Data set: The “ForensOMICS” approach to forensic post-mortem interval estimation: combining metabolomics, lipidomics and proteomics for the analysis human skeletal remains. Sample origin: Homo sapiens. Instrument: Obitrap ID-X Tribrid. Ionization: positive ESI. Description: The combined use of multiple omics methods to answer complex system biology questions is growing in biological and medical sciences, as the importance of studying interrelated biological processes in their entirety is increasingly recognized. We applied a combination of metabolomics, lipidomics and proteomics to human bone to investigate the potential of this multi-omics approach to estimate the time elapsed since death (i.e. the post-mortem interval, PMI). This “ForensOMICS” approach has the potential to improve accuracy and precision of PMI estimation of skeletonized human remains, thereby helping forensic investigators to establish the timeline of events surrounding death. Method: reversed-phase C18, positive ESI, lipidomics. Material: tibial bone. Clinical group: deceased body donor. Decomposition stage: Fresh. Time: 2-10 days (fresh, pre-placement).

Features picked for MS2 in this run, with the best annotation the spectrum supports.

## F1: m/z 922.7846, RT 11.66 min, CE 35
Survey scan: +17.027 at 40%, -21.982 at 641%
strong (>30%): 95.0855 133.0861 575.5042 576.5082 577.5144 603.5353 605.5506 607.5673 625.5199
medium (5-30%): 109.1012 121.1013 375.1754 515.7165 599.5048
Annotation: Ion C59H104NO6+, likely [M+NH4]+ of C59H100O6; structure open. Class: Glycerolipids.
Assigned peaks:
- 95.0855: C7H11+
- 109.1012: C8H13+
- 575.5042: C37H67O4+
- 599.5048: C39H67O4+
- 603.5353: C39H71O4+
- 605.5506: C39H73O4+
- 607.5673: C39H75O4+
- 625.5199: C41H69O4+

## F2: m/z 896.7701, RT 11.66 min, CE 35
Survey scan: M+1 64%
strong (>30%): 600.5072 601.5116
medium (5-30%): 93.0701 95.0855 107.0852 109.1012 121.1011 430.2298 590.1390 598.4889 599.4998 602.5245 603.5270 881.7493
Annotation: Level 3: TG 54:6 | C57H98O6 | [M+NH4]+.
Assigned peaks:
- 93.0701: C7H9+
- 95.0855: C7H11+
- 107.0852: C8H11+
- 109.1012: C8H13+
- 602.5245: C39H70O4+•
- 881.7493: C56H99NO6+•

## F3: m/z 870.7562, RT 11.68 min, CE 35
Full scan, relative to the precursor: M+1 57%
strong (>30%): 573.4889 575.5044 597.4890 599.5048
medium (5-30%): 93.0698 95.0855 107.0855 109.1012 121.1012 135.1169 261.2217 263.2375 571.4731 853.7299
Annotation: triacylglycerol; TG 52:5; C55H96O6; [M+NH4]+.
Assigned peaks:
- 93.0698: C7H9+
- 95.0855: C7H11+
- 107.0855: C8H11+
- 109.1012: C8H13+
- 261.2217: C18H29O+
- 263.2375: C18H31O+
- 571.4731: C37H63O4+
- 573.4889: C37H65O4+
- 575.5044: C37H67O4+
- 597.4890: C39H65O4+
- 599.5048: C39H67O4+
- 853.7299: C55H97O6+ loss of NH3

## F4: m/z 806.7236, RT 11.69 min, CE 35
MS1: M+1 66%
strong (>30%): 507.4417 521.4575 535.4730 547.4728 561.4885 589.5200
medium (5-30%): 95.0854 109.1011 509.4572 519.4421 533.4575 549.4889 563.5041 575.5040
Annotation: [M+NH4]+ of TG 47:2, C50H92O6 (rule-based lipid annotation).
Assigned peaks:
- 95.0854: C7H11+
- 109.1011: C8H13+
- 507.4417: C32H59O4+
- 509.4572: C32H61O4+
- 519.4421: C33H59O4+
- 521.4575: C33H61O4+
- 533.4575: C34H61O4+
- 535.4730: C34H63O4+
- 547.4728: C35H63O4+
- 549.4889: C35H65O4+
- 561.4885: C36H65O4+
- 563.5041: C36H67O4+
- 575.5040: C37H67O4+
- 589.5200: C38H69O4+

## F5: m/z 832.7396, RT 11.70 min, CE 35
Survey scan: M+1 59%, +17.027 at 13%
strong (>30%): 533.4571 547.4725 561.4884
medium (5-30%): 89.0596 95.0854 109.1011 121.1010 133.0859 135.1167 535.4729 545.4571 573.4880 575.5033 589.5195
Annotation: Lipid: TG 49:3 (C52H94O6, [M+NH4]+). Sum composition; the individual chains are not resolved.
Assigned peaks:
- 95.0854: C7H11+
- 109.1011: C8H13+
- 533.4571: C34H61O4+
- 535.4729: C34H63O4+
- 545.4571: C35H61O4+
- 547.4725: C35H63O4+
- 561.4884: C36H65O4+
- 573.4880: C37H65O4+
- 575.5033: C37H67O4+
- 589.5195: C38H69O4+

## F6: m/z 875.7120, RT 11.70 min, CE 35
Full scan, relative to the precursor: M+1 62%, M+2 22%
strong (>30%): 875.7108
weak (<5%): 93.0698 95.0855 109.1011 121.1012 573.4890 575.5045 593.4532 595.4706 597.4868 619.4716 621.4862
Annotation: Ion C55H96NaO6+, likely [M+Na]+ of C55H96O6; structure open. Class: Glycerolipids.
Assigned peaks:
- 93.0698: C7H9+
- 95.0855: C7H11+
- 109.1011: C8H13+
- 573.4890: C37H65O4+
- 575.5045: C37H67O4+
- 593.4532: C37H62NaO4+
- 619.4716: C39H64NaO4+
- 875.7108: C55H96NaO6+ (precursor)

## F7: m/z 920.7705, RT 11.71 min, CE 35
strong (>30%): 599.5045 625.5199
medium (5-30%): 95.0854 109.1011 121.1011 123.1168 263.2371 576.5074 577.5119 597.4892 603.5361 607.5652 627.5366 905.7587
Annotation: Ion formula probably C59H102NO6+.
Assigned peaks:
- 95.0854: C7H11+
- 109.1011: C8H13+
- 123.1168: C9H15+
- 263.2371: C18H31O+
- 597.4892: C39H65O4+
- 599.5045: C39H67O4+
- 603.5361: C39H71O4+
- 607.5652: C39H75O4+
- 625.5199: C41H69O4+
- 627.5366: C41H71O4+

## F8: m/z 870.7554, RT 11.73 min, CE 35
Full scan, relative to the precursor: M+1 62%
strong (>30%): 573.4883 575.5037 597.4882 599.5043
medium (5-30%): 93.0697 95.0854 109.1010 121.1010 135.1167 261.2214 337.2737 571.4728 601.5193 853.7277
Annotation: [M+NH4]+ of TG 52:5, C55H96O6 (rule-based lipid annotation).
Assigned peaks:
- 93.0697: C7H9+
- 95.0854: C7H11+
- 109.1010: C8H13+
- 261.2214: C18H29O+
- 337.2737: C21H37O3+
- 571.4728: C37H63O4+
- 573.4883: C37H65O4+
- 575.5037: C37H67O4+
- 597.4882: C39H65O4+
- 599.5043: C39H67O4+
- 601.5193: C39H69O4+
- 853.7277: C55H97O6+ loss of NH3

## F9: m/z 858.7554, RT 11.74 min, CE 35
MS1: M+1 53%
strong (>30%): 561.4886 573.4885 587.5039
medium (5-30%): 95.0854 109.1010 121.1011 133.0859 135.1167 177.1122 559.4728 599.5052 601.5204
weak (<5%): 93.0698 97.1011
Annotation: Lipid: TG 51:4 (C54H96O6, [M+NH4]+).
Assigned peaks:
- 93.0698: C7H9+
- 95.0854: C7H11+
- 97.1011: C7H13+
- 109.1010: C8H13+
- 559.4728: C36H63O4+
- 561.4886: C36H65O4+
- 573.4885: C37H65O4+
- 587.5039: C38H67O4+
- 599.5052: C39H67O4+
- 601.5204: C39H69O4+

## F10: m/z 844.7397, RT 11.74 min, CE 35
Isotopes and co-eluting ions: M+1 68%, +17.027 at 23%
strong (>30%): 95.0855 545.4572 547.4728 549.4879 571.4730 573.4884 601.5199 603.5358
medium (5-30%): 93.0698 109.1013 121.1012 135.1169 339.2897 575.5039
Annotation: [M+NH4]+ of TG 50:4, C53H94O6 (rule-based lipid annotation). Only the total of carbons and double bonds is known.
Assigned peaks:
- 93.0698: C7H9+
- 95.0855: C7H11+
- 109.1013: C8H13+
- 339.2897: C21H39O3+
- 545.4572: C35H61O4+
- 547.4728: C35H63O4+
- 549.4879: C35H65O4+
- 571.4730: C37H63O4+
- 573.4884: C37H65O4+
- 575.5039: C37H67O4+
- 601.5199: C39H69O4+
- 603.5358: C39H71O4+

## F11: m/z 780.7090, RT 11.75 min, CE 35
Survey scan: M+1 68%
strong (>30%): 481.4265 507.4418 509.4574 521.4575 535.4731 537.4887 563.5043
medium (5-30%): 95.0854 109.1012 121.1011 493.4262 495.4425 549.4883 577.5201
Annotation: Level 3: TG 45:1 | C48H90O6 | [M+NH4]+.
Assigned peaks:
- 95.0854: C7H11+
- 109.1012: C8H13+
- 481.4265: C30H57O4+
- 493.4262: C31H57O4+
- 495.4425: C31H59O4+
- 507.4418: C32H59O4+
- 509.4574: C32H61O4+
- 521.4575: C33H61O4+
- 535.4731: C34H63O4+
- 537.4887: C34H65O4+
- 549.4883: C35H65O4+
- 563.5043: C36H67O4+
- 577.5201: C37H69O4+

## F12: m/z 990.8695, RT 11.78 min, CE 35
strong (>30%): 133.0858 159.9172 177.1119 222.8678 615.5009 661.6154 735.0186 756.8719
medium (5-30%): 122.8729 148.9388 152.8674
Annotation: Not annotated.

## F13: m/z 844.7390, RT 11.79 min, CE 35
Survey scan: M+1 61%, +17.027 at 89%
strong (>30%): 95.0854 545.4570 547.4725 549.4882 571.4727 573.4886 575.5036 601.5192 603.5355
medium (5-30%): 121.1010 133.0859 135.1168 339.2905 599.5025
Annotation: triacylglycerol; TG 50:4; C53H94O6; [M+NH4]+.
Assigned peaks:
- 95.0854: C7H11+
- 339.2905: C21H39O3+
- 545.4570: C35H61O4+
- 547.4725: C35H63O4+
- 549.4882: C35H65O4+
- 571.4727: C37H63O4+
- 573.4886: C37H65O4+
- 575.5036: C37H67O4+
- 599.5025: C39H67O4+
- 601.5192: C39H69O4+
- 603.5355: C39H71O4+

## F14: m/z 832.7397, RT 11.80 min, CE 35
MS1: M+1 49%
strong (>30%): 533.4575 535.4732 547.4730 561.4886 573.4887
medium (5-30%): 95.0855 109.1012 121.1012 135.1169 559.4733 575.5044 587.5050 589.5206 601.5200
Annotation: Level 3: TG 49:3 | C52H94O6 | [M+NH4]+.
Assigned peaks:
- 95.0855: C7H11+
- 109.1012: C8H13+
- 533.4575: C34H61O4+
- 535.4732: C34H63O4+
- 547.4730: C35H63O4+
- 559.4733: C36H63O4+
- 561.4886: C36H65O4+
- 573.4887: C37H65O4+
- 575.5044: C37H67O4+
- 587.5050: C38H67O4+
- 589.5206: C38H69O4+
- 601.5200: C39H69O4+

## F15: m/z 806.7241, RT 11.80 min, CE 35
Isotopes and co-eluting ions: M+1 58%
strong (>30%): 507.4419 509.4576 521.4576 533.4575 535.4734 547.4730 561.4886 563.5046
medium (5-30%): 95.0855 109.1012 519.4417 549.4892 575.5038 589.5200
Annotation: [M+NH4]+ of TG 47:2, C50H92O6 (rule-based lipid annotation).
Assigned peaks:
- 95.0855: C7H11+
- 109.1012: C8H13+
- 507.4419: C32H59O4+
- 509.4576: C32H61O4+
- 519.4417: C33H59O4+
- 521.4576: C33H61O4+
- 533.4575: C34H61O4+
- 535.4734: C34H63O4+
- 547.4730: C35H63O4+
- 549.4892: C35H65O4+
- 561.4886: C36H65O4+
- 563.5046: C36H67O4+
- 575.5038: C37H67O4+
- 589.5200: C38H69O4+

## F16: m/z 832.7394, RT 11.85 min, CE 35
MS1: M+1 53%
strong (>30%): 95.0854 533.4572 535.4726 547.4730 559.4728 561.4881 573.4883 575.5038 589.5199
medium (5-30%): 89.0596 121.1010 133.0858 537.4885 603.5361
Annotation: triacylglycerol; TG 49:3; C52H94O6; [M+NH4]+.
Assigned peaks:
- 95.0854: C7H11+
- 533.4572: C34H61O4+
- 535.4726: C34H63O4+
- 537.4885: C34H65O4+
- 547.4730: C35H63O4+
- 559.4728: C36H63O4+
- 561.4881: C36H65O4+
- 573.4883: C37H65O4+
- 575.5038: C37H67O4+
- 589.5199: C38H69O4+
- 603.5361: C39H71O4+

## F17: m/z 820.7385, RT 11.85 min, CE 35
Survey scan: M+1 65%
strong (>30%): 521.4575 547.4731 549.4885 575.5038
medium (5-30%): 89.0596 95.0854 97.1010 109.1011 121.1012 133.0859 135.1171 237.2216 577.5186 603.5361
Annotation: Level 3: TG 48:2 | C51H94O6 | [M+NH4]+.
Assigned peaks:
- 95.0854: C7H11+
- 97.1010: C7H13+
- 109.1011: C8H13+
- 237.2216: C16H29O+
- 521.4575: C33H61O4+
- 547.4731: C35H63O4+
- 549.4885: C35H65O4+
- 575.5038: C37H67O4+
- 577.5186: C37H69O4+
- 603.5361: C39H71O4+

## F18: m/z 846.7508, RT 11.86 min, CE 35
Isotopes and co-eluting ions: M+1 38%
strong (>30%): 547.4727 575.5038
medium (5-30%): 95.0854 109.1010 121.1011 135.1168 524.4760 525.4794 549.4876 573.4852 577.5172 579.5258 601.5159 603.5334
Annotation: Level 3: TG 50:3 | C53H96O6 | [M+NH4]+. Only the total of carbons and double bonds is known.
Assigned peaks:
- 95.0854: C7H11+
- 109.1010: C8H13+
- 547.4727: C35H63O4+
- 549.4876: C35H65O4+
- 573.4852: C37H65O4+
- 575.5038: C37H67O4+
- 577.5172: C37H69O4+
- 603.5334: C39H71O4+

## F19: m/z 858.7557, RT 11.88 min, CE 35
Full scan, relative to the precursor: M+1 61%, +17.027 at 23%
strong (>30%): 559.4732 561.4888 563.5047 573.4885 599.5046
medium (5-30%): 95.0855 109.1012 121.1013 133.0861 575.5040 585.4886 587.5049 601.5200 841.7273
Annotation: Lipid: TG 51:4 (C54H96O6, [M+NH4]+).
Assigned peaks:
- 95.0855: C7H11+
- 109.1012: C8H13+
- 559.4732: C36H63O4+
- 561.4888: C36H65O4+
- 563.5047: C36H67O4+
- 573.4885: C37H65O4+
- 575.5040: C37H67O4+
- 585.4886: C38H65O4+
- 587.5049: C38H67O4+
- 599.5046: C39H67O4+
- 601.5200: C39H69O4+
- 841.7273: C54H97O6+ loss of NH3

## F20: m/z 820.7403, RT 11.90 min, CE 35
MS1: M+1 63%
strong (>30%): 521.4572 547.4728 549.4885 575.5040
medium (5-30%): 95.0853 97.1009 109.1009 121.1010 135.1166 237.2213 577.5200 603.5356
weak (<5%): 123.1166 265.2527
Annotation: Lipid: TG 48:2 (C51H94O6, [M+NH4]+).
Assigned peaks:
- 95.0853: C7H11+
- 97.1009: C7H13+
- 109.1009: C8H13+
- 237.2213: C16H29O+
- 265.2527: C18H33O+
- 521.4572: C33H61O4+
- 547.4728: C35H63O4+
- 549.4885: C35H65O4+
- 575.5040: C37H67O4+
- 577.5200: C37H69O4+
- 603.5356: C39H71O4+

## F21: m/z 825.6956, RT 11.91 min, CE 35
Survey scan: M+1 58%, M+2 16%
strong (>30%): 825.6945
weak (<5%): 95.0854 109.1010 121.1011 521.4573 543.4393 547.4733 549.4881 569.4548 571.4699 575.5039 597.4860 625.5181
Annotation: Ion C51H94NaO6+, likely [M+Na]+ of C51H94O6; structure open. Class: Glycerolipids.
Assigned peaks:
- 95.0854: C7H11+
- 109.1010: C8H13+
- 521.4573: C33H61O4+
- 547.4733: C35H63O4+
- 549.4881: C35H65O4+
- 569.4548: C35H62NaO4+
- 575.5039: C37H67O4+
- 597.4860: C37H66NaO4+
- 625.5181: C39H70NaO4+
- 825.6945: C51H94NaO6+ (precursor)

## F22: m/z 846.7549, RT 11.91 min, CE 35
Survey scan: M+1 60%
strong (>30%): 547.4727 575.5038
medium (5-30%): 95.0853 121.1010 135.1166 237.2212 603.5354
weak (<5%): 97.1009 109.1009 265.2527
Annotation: Level 3: TG 50:3 | C53H96O6 | [M+NH4]+.
Assigned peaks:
- 95.0853: C7H11+
- 109.1009: C8H13+
- 237.2212: C16H29O+
- 547.4727: C35H63O4+
- 575.5038: C37H67O4+
- 603.5354: C39H71O4+

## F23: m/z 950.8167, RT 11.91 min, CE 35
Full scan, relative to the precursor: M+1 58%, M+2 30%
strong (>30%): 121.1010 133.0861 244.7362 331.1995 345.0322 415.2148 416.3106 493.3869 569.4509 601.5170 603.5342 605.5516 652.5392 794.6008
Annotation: The ion is C61H108NO6+. Class: Glycerolipids.
Assigned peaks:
- 493.3869: C30H53O5+
- 601.5170: C39H69O4+
- 603.5342: C39H71O4+
- 605.5516: C39H73O4+

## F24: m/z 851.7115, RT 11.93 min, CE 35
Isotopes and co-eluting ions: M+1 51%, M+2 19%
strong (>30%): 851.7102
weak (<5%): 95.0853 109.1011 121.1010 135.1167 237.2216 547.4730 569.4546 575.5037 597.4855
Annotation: Ion C53H96NaO6+, likely [M+Na]+ of C53H96O6; structure open. Class: Glycerolipids.
Assigned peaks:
- 95.0853: C7H11+
- 109.1011: C8H13+
- 237.2216: C16H29O+
- 547.4730: C35H63O4+
- 575.5037: C37H67O4+
- 851.7102: C53H96NaO6+ (precursor)

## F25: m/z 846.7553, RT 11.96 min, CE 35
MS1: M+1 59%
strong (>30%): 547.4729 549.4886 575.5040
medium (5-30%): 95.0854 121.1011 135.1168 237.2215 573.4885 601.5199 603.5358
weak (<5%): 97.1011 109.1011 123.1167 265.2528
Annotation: Level 3: TG 50:3 | C53H96O6 | [M+NH4]+.
Assigned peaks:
- 95.0854: C7H11+
- 109.1011: C8H13+
- 237.2215: C16H29O+
- 265.2528: C18H33O+
- 547.4729: C35H63O4+
- 549.4886: C35H65O4+
- 573.4885: C37H65O4+
- 575.5040: C37H67O4+
- 601.5199: C39H69O4+
- 603.5358: C39H71O4+

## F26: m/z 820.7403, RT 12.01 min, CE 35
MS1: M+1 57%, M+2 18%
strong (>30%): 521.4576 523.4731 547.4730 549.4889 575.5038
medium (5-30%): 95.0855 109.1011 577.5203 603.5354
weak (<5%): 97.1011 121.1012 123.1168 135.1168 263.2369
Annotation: triacylglycerol; TG 48:2; C51H94O6; [M+NH4]+.
Assigned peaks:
- 95.0855: C7H11+
- 109.1011: C8H13+
- 123.1168: C9H15+
- 263.2369: C18H31O+
- 521.4576: C33H61O4+
- 523.4731: C33H63O4+
- 547.4730: C35H63O4+
- 549.4889: C35H65O4+
- 575.5038: C37H67O4+
- 577.5203: C37H69O4+
- 603.5354: C39H71O4+

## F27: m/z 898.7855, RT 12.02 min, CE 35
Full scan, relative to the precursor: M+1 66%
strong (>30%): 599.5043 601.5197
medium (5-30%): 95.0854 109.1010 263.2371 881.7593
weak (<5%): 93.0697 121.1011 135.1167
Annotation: triacylglycerol; TG 54:5; C57H100O6; [M+NH4]+.
Assigned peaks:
- 95.0854: C7H11+
- 109.1010: C8H13+
- 263.2371: C18H31O+
- 599.5043: C39H67O4+
- 601.5197: C39H69O4+
- 881.7593: C57H101O6+ loss of NH3

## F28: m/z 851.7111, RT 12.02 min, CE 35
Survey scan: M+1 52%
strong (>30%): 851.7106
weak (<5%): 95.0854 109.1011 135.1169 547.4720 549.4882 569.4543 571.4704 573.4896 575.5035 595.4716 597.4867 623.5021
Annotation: Ion C53H96NaO6+, likely [M+Na]+ of C53H96O6; structure open. Class: Glycerolipids.
Assigned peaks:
- 95.0854: C7H11+
- 109.1011: C8H13+
- 549.4882: C35H65O4+
- 573.4896: C37H65O4+
- 595.4716: C37H64NaO4+
- 623.5021: C39H68NaO4+
- 851.7106: C53H96NaO6+ (precursor)

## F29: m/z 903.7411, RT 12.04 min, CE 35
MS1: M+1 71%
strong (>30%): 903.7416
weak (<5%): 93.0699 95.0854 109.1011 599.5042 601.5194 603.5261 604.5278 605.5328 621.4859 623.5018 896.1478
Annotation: Ion C57H100NaO6+, likely [M+Na]+ of C57H100O6; structure open. Class: Glycerolipids.
Assigned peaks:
- 93.0699: C7H9+
- 95.0854: C7H11+
- 109.1011: C8H13+
- 599.5042: C39H67O4+
- 903.7416: C57H100NaO6+ (precursor)

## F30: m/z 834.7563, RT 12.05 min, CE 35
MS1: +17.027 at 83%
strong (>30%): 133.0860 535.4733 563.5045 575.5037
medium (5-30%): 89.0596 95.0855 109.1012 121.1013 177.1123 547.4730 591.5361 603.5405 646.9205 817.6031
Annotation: Lipid: TG 49:2 (C52H96O6, [M+NH4]+).
Assigned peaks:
- 95.0855: C7H11+
- 109.1012: C8H13+
- 535.4733: C34H63O4+
- 547.4730: C35H63O4+
- 563.5045: C36H67O4+
- 575.5037: C37H67O4+
- 591.5361: C38H71O4+
